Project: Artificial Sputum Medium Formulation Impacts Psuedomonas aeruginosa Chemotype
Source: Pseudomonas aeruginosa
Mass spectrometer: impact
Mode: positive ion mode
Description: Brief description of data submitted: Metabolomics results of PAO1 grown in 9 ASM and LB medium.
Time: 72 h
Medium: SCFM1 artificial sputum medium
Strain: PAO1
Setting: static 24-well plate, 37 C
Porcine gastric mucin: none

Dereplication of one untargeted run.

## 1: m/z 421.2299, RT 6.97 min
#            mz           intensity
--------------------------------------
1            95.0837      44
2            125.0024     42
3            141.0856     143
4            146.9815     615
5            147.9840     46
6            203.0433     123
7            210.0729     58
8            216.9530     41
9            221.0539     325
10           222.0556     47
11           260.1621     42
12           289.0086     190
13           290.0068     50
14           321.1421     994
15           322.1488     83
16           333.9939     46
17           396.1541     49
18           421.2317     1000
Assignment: Level 3: C18H39O7P | [M+Na]+ | Tri(butoxyethyl)phosphate or isomer | CCCCOCCOP(=O)(OCCOCCCC)OCCOCCCC.
Annotated peaks: 421.2317 = C18H39NaO7P+ (precursor) | 321.1421 = C12H27NaO6P+ | 221.0539 = C6H15NaO5P+ | 203.0433 = C6H13NaO4P+ | 146.9815 = C2H5NaO4P+

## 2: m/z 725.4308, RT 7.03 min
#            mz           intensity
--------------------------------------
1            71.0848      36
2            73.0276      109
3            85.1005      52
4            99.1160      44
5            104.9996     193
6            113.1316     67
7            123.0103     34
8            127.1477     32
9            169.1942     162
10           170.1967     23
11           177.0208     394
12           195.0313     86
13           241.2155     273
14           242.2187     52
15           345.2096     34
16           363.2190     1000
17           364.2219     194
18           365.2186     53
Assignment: Composition C36H69O10S2+; not identified further. (p = 0.92).
Annotated peaks: 365.2186 = C18H37O3S2+ | 363.2190 = C18H35O5S+ | 241.2155 = C15H29O2+ | 195.0313 = C6H11O5S+ | 177.0208 = C6H9O4S+ | 169.1942 = C12H25+ | 113.1316 = C8H17+ | 104.9996 = C3H5O2S+ | 99.1160 = C7H15+ | 85.1005 = C6H13+ | 73.0276 = C3H5O2+

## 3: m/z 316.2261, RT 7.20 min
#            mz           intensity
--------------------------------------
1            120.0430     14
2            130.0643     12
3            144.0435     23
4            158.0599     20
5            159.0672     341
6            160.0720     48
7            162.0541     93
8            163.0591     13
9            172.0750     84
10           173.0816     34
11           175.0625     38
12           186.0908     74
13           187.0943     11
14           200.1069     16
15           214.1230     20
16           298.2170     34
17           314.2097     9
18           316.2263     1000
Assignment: Ion C20H30NO2+, likely [M+H]+ of C20H29NO2; structure open. Class: Quinolines and derivatives. (p = 1.00).
Annotated peaks: 316.2263 = C20H30NO2+ (precursor) | 298.2170 = C20H28NO+ loss of H2O | 214.1230 = C14H16NO+ | 200.1069 = C13H14NO+ | 186.0908 = C12H12NO+ | 172.0750 = C11H10NO+ | 162.0541 = C9H8NO2+ | 158.0599 = C10H8NO+ | 144.0435 = C9H6NO+ | 120.0430 = C7H6NO+
Ranked candidates for C20H29NO2 [M+H]+: 0.13 CCCCCCCCCCCc1cc(O)c2ccccc2[n+]1[O-] (in silico) | 0.87 something else

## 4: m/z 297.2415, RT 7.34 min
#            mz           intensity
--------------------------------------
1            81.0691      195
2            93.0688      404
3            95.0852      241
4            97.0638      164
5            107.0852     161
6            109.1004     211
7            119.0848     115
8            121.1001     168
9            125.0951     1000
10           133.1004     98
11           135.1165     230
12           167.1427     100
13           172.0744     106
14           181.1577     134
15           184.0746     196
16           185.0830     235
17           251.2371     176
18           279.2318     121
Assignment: Composition C18H33O3+; not identified further. (p = 0.99).
Annotated peaks: 279.2318 = C18H31O2+ loss of H2O | 251.2371 = C17H31O+ loss of CH2O2 | 181.1577 = C12H21O+ | 167.1427 = C11H19O+ | 135.1165 = C10H15+ | 133.1004 = C10H13+ | 125.0951 = C8H13O+ | 121.1001 = C9H13+ | 119.0848 = C9H11+ | 109.1004 = C8H13+ | 107.0852 = C8H11+ | 97.0638 = C6H9O+ | 95.0852 = C7H11+ | 93.0688 = C7H9+ | 81.0691 = C6H9+

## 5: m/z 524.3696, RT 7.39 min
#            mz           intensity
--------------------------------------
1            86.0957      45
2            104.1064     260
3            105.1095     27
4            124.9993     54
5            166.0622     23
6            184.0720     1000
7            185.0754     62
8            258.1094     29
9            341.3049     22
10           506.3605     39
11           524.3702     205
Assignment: [M+H]+ of LPC 18:0, C26H54NO7P (rule-based lipid annotation).
Annotated peaks: 524.3702 = C26H55NO7P+ (precursor) | 184.0720 = C5H15NO4P+ | 124.9993 = C2H6O4P+ | 104.1064 = C5H14NO+ | 86.0957 = C5H12N+

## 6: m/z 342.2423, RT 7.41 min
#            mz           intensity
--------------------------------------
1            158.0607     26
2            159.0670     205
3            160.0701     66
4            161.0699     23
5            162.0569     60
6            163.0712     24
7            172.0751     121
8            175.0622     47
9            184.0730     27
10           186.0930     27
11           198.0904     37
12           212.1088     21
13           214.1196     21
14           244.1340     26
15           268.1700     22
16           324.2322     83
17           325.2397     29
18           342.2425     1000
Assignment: Ion C22H32NO2+, likely [M+H]+ of C22H31NO2; structure open. Class: Quinolines and derivatives. (p = 0.93).
Annotated peaks: 324.2322 = C22H30NO+ loss of H2O | 268.1700 = C18H22NO+ loss of C4H10O | 198.0904 = C13H12NO+ | 172.0751 = C11H10NO+

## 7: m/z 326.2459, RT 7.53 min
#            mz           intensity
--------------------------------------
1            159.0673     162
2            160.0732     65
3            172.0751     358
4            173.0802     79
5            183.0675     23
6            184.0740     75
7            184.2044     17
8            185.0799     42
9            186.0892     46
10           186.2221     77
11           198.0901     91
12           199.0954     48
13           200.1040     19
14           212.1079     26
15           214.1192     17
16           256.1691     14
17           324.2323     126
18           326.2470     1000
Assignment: Ion C22H32NO+, likely [M+H]+ of C22H31NO; structure open. Class: Quinolines and derivatives. (p = 0.94).
Annotated peaks: 326.2470 = C22H32NO+ (precursor) | 198.0901 = C13H12NO+ | 186.0892 = C12H12NO+ | 184.2044 = C12H26N+ | 184.0740 = C12H10NO+ | 172.0751 = C11H10NO+
Ranked candidates for C22H31NO [M+H]+: 0.30 2-[(E)-tridec-4-enyl]-1H-quinolin-4-one, CCCCCCCCC=CCCCc1cc(=O)c2ccccc2[nH]1 | 0.70 something else

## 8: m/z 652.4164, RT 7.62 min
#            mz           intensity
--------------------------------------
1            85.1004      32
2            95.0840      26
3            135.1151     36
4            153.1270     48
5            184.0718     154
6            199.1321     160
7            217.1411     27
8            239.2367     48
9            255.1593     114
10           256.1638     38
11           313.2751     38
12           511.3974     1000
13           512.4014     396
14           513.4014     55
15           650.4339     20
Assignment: Composition C32H63NO10P+; not identified further. Class: Glycerophospholipids. (p = 0.98).
Annotated peaks: 511.3974 = C30H55O6+ | 255.1593 = C14H23O4+ | 239.2367 = C16H31O+ | 199.1321 = C11H19O3+ | 184.0718 = C5H15NO4P+ | 153.1270 = C10H17O+

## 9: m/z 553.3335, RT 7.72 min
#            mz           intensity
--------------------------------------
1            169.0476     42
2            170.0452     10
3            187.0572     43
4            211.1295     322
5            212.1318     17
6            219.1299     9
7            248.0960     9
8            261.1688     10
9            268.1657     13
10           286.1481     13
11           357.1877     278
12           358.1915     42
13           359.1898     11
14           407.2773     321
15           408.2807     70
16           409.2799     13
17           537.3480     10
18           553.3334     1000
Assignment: Ion C28H50NaO9+, likely [M+Na]+ of C28H50O9; structure open. Class: Fatty Acyls. (p = 0.98).
Annotated peaks: 553.3334 = C28H50NaO9+ (precursor) | 211.1295 = C10H20NaO3+ | 187.0572 = C6H12NaO5+
Ranked candidates for C28H50O9 [M+Na]+: 0.12 CCCCCCC=CCC(CC(=O)OC(CCCCCCC)CC(=O)O)OC1OC(C)C(O)C(O)C1O | 0.11 CCCCCCCC=CC(CC(=O)O)OC(=O)CC(CCCCCCC)OC1OC(C)C(O)C(O)C1O (in silico) | 0.77 something else

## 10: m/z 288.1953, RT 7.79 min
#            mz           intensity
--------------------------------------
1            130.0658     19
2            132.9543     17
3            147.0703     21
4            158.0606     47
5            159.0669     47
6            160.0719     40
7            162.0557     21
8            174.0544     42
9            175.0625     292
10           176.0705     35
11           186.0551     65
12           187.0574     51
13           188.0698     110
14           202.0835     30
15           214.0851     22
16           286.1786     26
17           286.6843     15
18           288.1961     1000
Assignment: Composition C18H26NO2+; not identified further. Class: Quinolines and derivatives. (p = 0.98).
Annotated peaks: 288.1961 = C18H26NO2+ (precursor) | 202.0835 = C12H12NO2+ loss of C6H14 | 188.0698 = C11H10NO2+ | 176.0705 = C10H10NO2+ | 174.0544 = C10H8NO2+ | 130.0658 = C9H8N+

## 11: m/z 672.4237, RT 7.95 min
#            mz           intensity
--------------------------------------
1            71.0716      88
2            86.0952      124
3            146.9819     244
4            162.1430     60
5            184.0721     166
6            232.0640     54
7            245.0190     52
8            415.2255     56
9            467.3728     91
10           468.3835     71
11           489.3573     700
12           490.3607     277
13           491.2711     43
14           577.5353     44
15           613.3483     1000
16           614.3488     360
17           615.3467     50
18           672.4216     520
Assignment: [M+Na]+ of PC 25:1;O, C33H64NO9P. (p = 0.94).
Annotated peaks: 672.4216 = C33H64NNaO9P+ (precursor) | 613.3483 = C30H55NaO9P+ loss of C3H9N | 468.3835 = C31H50NO2+ | 146.9819 = C2H5NaO4P+ | 86.0952 = C5H12N+

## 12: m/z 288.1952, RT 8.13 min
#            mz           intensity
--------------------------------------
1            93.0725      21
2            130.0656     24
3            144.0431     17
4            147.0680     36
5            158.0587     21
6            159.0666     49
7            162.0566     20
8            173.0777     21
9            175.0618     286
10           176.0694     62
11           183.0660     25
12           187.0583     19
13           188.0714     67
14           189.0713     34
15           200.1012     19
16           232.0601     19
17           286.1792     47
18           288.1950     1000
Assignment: Composition C18H26NO2+; not identified further. Class: Quinolines and derivatives. (p = 1.00).
Annotated peaks: 288.1950 = C18H26NO2+ (precursor) | 176.0694 = C10H10NO2+ | 158.0587 = C10H8NO+ | 144.0431 = C9H6NO+ | 130.0656 = C9H8N+

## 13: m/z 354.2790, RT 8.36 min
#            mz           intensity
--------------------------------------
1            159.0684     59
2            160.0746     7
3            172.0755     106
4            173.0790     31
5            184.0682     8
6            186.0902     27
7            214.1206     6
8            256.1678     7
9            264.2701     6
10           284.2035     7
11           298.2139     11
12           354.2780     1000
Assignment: Ion C24H36NO+, likely [M+H]+ of C24H35NO; structure open. Class: Quinolines and derivatives. (p = 0.98).
Annotated peaks: 354.2780 = C24H36NO+ (precursor) | 298.2139 = C20H28NO+ loss of C4H8 | 256.1678 = C17H22NO+ loss of C7H14 | 214.1206 = C14H16NO+ | 186.0902 = C12H12NO+ | 172.0755 = C11H10NO+
Ranked candidates for C24H35NO [M+H]+: 0.12 CCCCCCCCC=CCCCCCc1cc(=O)c2ccccc2[nH]1 (in silico) | 0.88 something else

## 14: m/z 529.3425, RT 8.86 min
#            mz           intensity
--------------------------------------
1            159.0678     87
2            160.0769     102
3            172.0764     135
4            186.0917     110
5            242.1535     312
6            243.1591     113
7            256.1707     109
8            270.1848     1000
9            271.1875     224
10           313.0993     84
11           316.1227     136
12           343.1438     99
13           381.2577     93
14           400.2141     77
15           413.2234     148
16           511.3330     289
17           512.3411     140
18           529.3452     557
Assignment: Unknown.

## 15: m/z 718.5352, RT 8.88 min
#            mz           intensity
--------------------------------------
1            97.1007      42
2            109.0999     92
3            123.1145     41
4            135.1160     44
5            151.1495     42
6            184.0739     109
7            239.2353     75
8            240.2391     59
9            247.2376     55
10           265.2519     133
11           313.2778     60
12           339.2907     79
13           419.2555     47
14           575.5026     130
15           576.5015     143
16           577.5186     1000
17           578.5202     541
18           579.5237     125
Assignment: Composition C39H77NO8P+; not identified further. Class: Glycerophospholipids. (p = 1.00).
Annotated peaks: 578.5202 = C33H73NO4P+ | 577.5186 = C37H69O4+ | 575.5026 = C37H67O4+ | 419.2555 = C21H40O6P+ | 265.2519 = C18H33O+ | 239.2353 = C16H31O+ | 135.1160 = C10H15+ | 109.0999 = C8H13+ | 97.1007 = C7H13+

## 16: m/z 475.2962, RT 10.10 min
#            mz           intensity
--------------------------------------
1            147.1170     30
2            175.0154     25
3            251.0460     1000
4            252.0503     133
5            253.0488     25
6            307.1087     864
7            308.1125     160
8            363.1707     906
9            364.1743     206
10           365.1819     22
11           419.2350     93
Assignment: Ion C28H44O4P+, likely [M+H]+ of C28H43O4P; structure open. Class: Organic phosphoric acids and derivatives. (p = 0.90).
Annotated peaks: 419.2350 = C24H36O4P+ loss of C4H8 | 363.1707 = C20H28O4P+ | 307.1087 = C16H20O4P+
Ranked candidates for C28H43O4P [M+H]+: 0.30 bis(2,4-ditert-butylphenyl) hydrogen phosphate, CC(C)(C)c1ccc(OP(=O)(O)Oc2ccc(C(C)(C)C)cc2C(C)(C)C)c(C(C)(C)C)c1 | 0.07 bis(2,6-ditert-butylphenyl) hydrogen phosphate, CC(C)(C)c1cccc(C(C)(C)C)c1OP(=O)(O)Oc1c(C(C)(C)C)cccc1C(C)(C)C | 0.04 CC(C)(C)CC(C)(C)c1ccc(OP(=O)(O)Oc2ccc(C(C)(C)CC(C)(C)C)cc2)cc1 | 0.03 bis(3,5-ditert-butylphenyl) hydrogen phosphate, CC(C)(C)c1cc(OP(=O)(O)Oc2cc(C(C)(C)C)cc(C(C)(C)C)c2)cc(C(C)(C)C)c1 | 0.56 something else

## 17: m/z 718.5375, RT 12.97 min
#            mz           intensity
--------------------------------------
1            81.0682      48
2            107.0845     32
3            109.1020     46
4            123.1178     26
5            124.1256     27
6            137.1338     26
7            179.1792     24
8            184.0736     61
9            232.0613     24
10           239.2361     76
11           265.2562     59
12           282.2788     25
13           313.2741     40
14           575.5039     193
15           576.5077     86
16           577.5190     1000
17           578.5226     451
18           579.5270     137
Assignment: Composition C39H77NO8P+; not identified further. Class: Glycerophospholipids. (p = 0.99).
Annotated peaks: 577.5190 = C37H69O4+ | 575.5039 = C37H67O4+ | 239.2361 = C16H31O+ | 109.1020 = C8H13+ | 81.0682 = C6H9+
